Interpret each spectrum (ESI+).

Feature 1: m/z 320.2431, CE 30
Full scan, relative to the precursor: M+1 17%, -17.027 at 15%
large (>40%): [111.117 [C8H15+]]
medium (10-40%): [129.128 [C8H17O+ (C8H17NO4 lost)] / 69.071 [C5H9+] / 199.170 [C12H23O2+ (C4H11NO3 lost)] / 149.024]
small (<10%): [112.121 / 59.050 [C3H7O+] / 122.925 / 215.166 [C12H23O3+ (C4H11NO2 lost)] / 90.977 / 236.950 / 109.102 / 275.240 / 139.169 / 246.271 / 51.016]
Annotation: Ion C16H34NO5+, likely [M+NH4]+ of C16H30O5; structure open. Observed at 1213 s.

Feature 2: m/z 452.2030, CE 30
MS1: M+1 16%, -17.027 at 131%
large (>40%): [93.055 [C3H9O3+] / 75.045 [C3H7O2+]]
medium (10-40%): [132.045 [C8H6NO+] / 57.034 [C3H5O+] / 343.127 [C15H21NO8+•] / 417.168 [C21H25N2O7+ (H2O + NH3 lost)] / 269.092]
small (<10%): [89.061 [C4H9O2+] / 150.056 [C8H8NO2+] / 225.103 [C14H13N2O+] / 187.805 / 153.113]
Annotation: Ion C21H30N3O8+, likely [M+NH4]+ of C21H26N2O8; structure open. Likely class: Benzene and substituted derivatives. Observed at 1270 s.
Ranked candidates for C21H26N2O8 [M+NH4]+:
- 0.21 O=C(Nc1ccc(Cc2ccc(NC(=O)OCC(O)CO)cc2)cc1)OCC(O)CO (in silico)
- 0.06 O=C(Nc1ccc(Cc2ccc(NC(=O)OC(CO)CO)cc2)cc1)OC(CO)CO
- 0.73 not listed

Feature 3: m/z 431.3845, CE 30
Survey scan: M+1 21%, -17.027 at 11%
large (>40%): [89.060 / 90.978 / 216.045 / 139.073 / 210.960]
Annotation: No confident match or formula. Observed at 1247 s.

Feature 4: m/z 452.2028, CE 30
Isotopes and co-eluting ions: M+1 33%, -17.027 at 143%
large (>40%): [93.055 [C3H9O3+] / 75.045 [C3H7O2+]]
medium (10-40%): [132.045 [C8H6NO+] / 57.034 [C3H5O+] / 269.093 / 417.169 / 343.131 / 106.066 [C7H8N+]]
small (<10%): [150.055 [C8H8NO2+] / 325.118 / 153.113 / 285.873 / 89.060 [C4H9O2+] / 53.060]
Annotation: Ion C21H30N3O8+, likely [M+NH4]+ of C21H26N2O8; structure open. Likely class: Benzene and substituted derivatives. Observed at 1235 s.
Ranked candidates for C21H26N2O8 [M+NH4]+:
- 0.21 O=C(Nc1ccc(Cc2ccc(NC(=O)OCC(O)CO)cc2)cc1)OCC(O)CO (in silico)
- 0.06 O=C(Nc1ccc(Cc2ccc(NC(=O)OC(CO)CO)cc2)cc1)OC(CO)CO
- 0.73 not listed

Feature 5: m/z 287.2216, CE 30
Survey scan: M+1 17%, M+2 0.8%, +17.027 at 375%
large (>40%): [111.117 [C8H15+ (C8H16O4 lost)] / 69.071 [C5H9+]]
small (<10%): [112.121 / 184.970 / 55.055 [C4H7+] / 199.170 / 71.050 [C4H7O+] / 70.074 / 83.086 / 89.061]
Annotation: [M+H]+, C16H30O4, CC(C)C(OC(=O)C(C)C)C(C)(C)COC(=O)C(C)C, 2,2,4-Trimethyl-1,3-pentadienol diisobutyrate [level 2]. Class: Organic acids and derivatives / Carboxylic acids and derivatives. Observed at 1220 s.

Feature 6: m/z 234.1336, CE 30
large (>40%): [217.107 [C10H17O5+ (NH3 lost)] / 173.081 [C8H13O4+ (C2H7NO lost)]]
medium (10-40%): [155.071 [C8H11O3+ (C2H9NO2 lost)] / 111.045 [C6H7O2+ (C4H13NO3 lost)] / 218.110 / 101.060 [C5H9O2+ (C5H11NO3 lost)]]
small (<10%): [129.055 [C6H9O3+ (C4H11NO2 lost)] / 199.097 [C10H15O4+ (H2O + NH3 lost)] / 211.941 / 193.930 / 89.060 [C4H9O2+ (C6H11NO3 lost)] / 188.924 / 174.085 / 57.071 / 217.129 / 59.050 / 113.964 / 116.071 / 151.940 / 85.065 / 136.121 / 70.969 / 69.070 / 55.055]
Annotation: The ion is C10H20NO5+. Observed at 1216 s.

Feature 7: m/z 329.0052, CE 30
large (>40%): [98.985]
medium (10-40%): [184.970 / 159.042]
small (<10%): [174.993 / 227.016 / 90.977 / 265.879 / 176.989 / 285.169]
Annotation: No confident match or formula. Observed at 1261 s.

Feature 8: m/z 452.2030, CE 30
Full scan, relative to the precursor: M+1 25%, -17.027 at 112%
large (>40%): [93.056 [C3H9O3+] / 75.045 [C3H7O2+]]
medium (10-40%): [132.045 [C8H6NO+] / 57.034 [C3H5O+] / 417.165 / 343.129 [C18H19N2O5+ (C3H11NO3 lost)] / 106.066 [C7H8N+] / 153.113]
small (<10%): [90.977 / 109.094 / 355.777 / 60.065 / 223.926 / 150.056 [C8H8NO2+] / 57.064]
Annotation: Ion C21H30N3O8+, likely [M+NH4]+ of C21H26N2O8; structure open. Likely class: Benzene and substituted derivatives. Observed at 1253 s.
Ranked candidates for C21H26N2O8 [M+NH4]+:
- 0.21 O=C(Nc1ccc(Cc2ccc(NC(=O)OCC(O)CO)cc2)cc1)OCC(O)CO (in silico)
- 0.06 O=C(Nc1ccc(Cc2ccc(NC(=O)OC(CO)CO)cc2)cc1)OC(CO)CO
- 0.73 not listed

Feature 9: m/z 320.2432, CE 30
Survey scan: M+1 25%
large (>40%): [111.118 [C8H15+]]
medium (10-40%): [129.128 [C8H17O+ (C8H17NO4 lost)] / 69.071 [C5H9+] / 149.024 / 199.169 [C12H23O2+ (C4H11NO3 lost)]]
small (<10%): [112.121 / 90.978 / 122.925 / 236.951 / 109.102 / 57.071 / 200.173 / 71.068]
Annotation: Ion C16H34NO5+, likely [M+NH4]+ of C16H30O5; structure open. Observed at 1231 s.

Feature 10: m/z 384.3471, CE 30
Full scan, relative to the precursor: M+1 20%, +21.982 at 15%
large (>40%): [338.343 [C22H44NO+ (CH2O2 lost)] / 83.086 [C6H11+] / 97.102 [C7H13+] / 174.985]
medium (10-40%): [135.117 [C10H15+] / 321.316 [C22H41O+ (CH5NO2 lost)] / 111.117 [C8H15+] / 69.071 [C5H9+] / 217.032 / 95.086 [C7H11+] / 303.305 [C22H39+ (CH7NO3 lost)] / 81.071 [C6H9+] / 149.133 [C11H17+] / 258.081 / 90.977 / 301.130 / 121.102 [C9H13+] / 220.108]
Annotation: The ion is C23H46NO3+. Observed at 1251 s.

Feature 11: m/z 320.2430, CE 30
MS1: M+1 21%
large (>40%): [111.117 [C8H15+]]
medium (10-40%): [69.071 [C5H9+] / 129.128 [C8H17O+ (C8H17NO4 lost)] / 112.121 / 149.024]
small (<10%): [199.170 [C12H23O2+ (C4H11NO3 lost)] / 236.949 / 122.926 / 90.977 / 129.136 / 263.921 / 59.050 / 233.942 / 229.046 / 164.802 / 66.011 / 71.086]
Annotation: Ion C16H34NO5+, likely [M+NH4]+ of C16H30O5; structure open. Observed at 1268 s.

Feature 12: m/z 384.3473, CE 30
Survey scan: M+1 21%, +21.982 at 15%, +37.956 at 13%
large (>40%): [338.342 [C22H44NO+ (CH2O2 lost)] / 174.985 / 217.032 / 97.102 [C7H13+] / 81.071 [C6H9+] / 303.305 [C22H39+ (CH7NO3 lost)]]
medium (10-40%): [83.086 [C6H11+] / 95.086 [C7H11+] / 90.977 / 107.086 [C8H11+] / 69.071 [C5H9+] / 71.087 [C5H11+] / 321.315 / 100.076 / 57.071 [C4H9+] / 173.073 / 120.022 / 123.117 [C9H15+] / 80.064 / 82.927 / 304.317]
Annotation: The ion is C23H46NO3+. Observed at 1268 s.

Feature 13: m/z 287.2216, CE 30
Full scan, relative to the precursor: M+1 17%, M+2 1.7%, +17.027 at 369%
large (>40%): [111.117 [C8H15+ (C8H16O4 lost)] / 69.071 [C5H9+]]
small (<10%): [112.121 / 184.969 / 70.074 / 71.050 [C4H7O+] / 55.055 [C4H7+] / 83.086 / 199.169 / 89.060 / 227.018]
Annotation: [M+H]+ of 2,2,4-Trimethyl-1,3-pentadienol diisobutyrate (C16H30O4); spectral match. CC(C)C(=O)OCC(C)(C)C(OC(=O)C(C)C)C(C)C. Compound class: Organic acids and derivatives > Carboxylic acids and derivatives. Observed at 1237 s.

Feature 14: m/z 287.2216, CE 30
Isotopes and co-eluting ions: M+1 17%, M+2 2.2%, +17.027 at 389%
large (>40%): [111.117 [C8H15+ (C8H16O4 lost)] / 69.071 [C5H9+]]
small (<10%): [112.121 / 184.970 / 70.074 / 71.050 [C4H7O+] / 55.055 [C4H7+] / 199.170 / 83.086 / 227.017 / 89.061]
Annotation: 2,2,4-Trimethyl-1,3-pentadienol diisobutyrate, C16H30O4, [M+H]+, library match (level 2). SMILES CC(C)C(=O)OCC(C)(C)C(OC(=O)C(C)C)C(C)C. Class: Organic acids and derivatives / Carboxylic acids and derivatives. Observed at 1254 s.

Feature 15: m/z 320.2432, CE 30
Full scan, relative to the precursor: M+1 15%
large (>40%): [111.117 [C8H15+]]
medium (10-40%): [69.071 [C5H9+] / 129.128 [C8H17O+ (C8H17NO4 lost)] / 199.169 [C12H23O2+ (C4H11NO3 lost)]]
small (<10%): [112.121 / 149.024 / 236.949 / 59.050 [C3H7O+] / 318.360 / 90.977 / 122.924 / 138.941 / 215.165 / 79.008]
Annotation: Ion C16H34NO5+, likely [M+NH4]+ of C16H30O5; structure open. Observed at 1249 s.

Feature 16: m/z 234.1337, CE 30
large (>40%): [217.107 [C10H17O5+ (NH3 lost)] / 173.081 [C8H13O4+ (C2H7NO lost)]]
medium (10-40%): [155.071 [C8H11O3+ (C2H9NO2 lost)] / 111.045 [C6H7O2+ (C4H13NO3 lost)] / 218.111 / 101.060 [C5H9O2+ (C5H11NO3 lost)]]
small (<10%): [193.931 / 129.055 [C6H9O3+ (C4H11NO2 lost)] / 199.098 [C10H15O4+ (H2O + NH3 lost)] / 211.940 / 174.084 / 89.060 [C4H9O2+ (C6H11NO3 lost)] / 188.925 / 57.071 / 217.085 / 151.938 / 101.097]
Annotation: The ion is C10H20NO5+. Observed at 1242 s.

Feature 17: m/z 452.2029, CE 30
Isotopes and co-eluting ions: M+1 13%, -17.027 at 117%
large (>40%): [93.055 [C3H9O3+] / 75.045 [C3H7O2+]]
medium (10-40%): [132.045 [C8H6NO+] / 57.034 [C3H5O+] / 417.167 [C21H25N2O7+ (H2O + NH3 lost)] / 269.093]
small (<10%): [150.055 [C8H8NO2+] / 403.843 / 343.131 / 410.124]
Annotation: Ion C21H30N3O8+, likely [M+NH4]+ of C21H26N2O8; structure open. Likely class: Benzene and substituted derivatives. Observed at 1218 s.
Ranked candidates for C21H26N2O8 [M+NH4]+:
- 0.21 O=C(Nc1ccc(Cc2ccc(NC(=O)OCC(O)CO)cc2)cc1)OCC(O)CO (in silico)
- 0.06 O=C(Nc1ccc(Cc2ccc(NC(=O)OC(CO)CO)cc2)cc1)OC(CO)CO
- 0.73 not listed

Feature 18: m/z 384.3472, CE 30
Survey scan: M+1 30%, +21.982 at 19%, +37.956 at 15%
large (>40%): [338.342 [C22H44NO+ (CH2O2 lost)] / 83.086 [C6H11+] / 97.102 [C7H13+] / 69.071 [C5H9+] / 321.316 [C22H41O+ (CH5NO2 lost)] / 174.986]
medium (10-40%): [109.102 [C8H13+] / 111.117 [C8H15+] / 339.344 / 135.117 [C10H15+] / 95.086 [C7H11+] / 57.071 [C4H9+] / 81.071 [C6H9+] / 149.133 [C11H17+] / 114.092 [C6H12NO+] / 111.081 [C7H11O+] / 85.102 [C6H13+] / 71.086 [C5H11+] / 303.305 [C22H39+ (CH7NO3 lost)] / 217.032 / 128.107 [C7H14NO+] / 163.148 [C12H19+] / 107.087 [C8H11+] / 93.071 / 282.000 / 55.055 [C4H7+] / 90.977 / 112.896]
Annotation: Ion C23H46NO3+, likely [M+H]+ of C23H45NO3; structure open. Observed at 1234 s.

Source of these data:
Species named by the depositors: Reticulitermes speratus
MS platform: Q Exactive
This injection: isolate: SQMC_MT548; tissue: Secondary queen midgut content; sex: female
Accession: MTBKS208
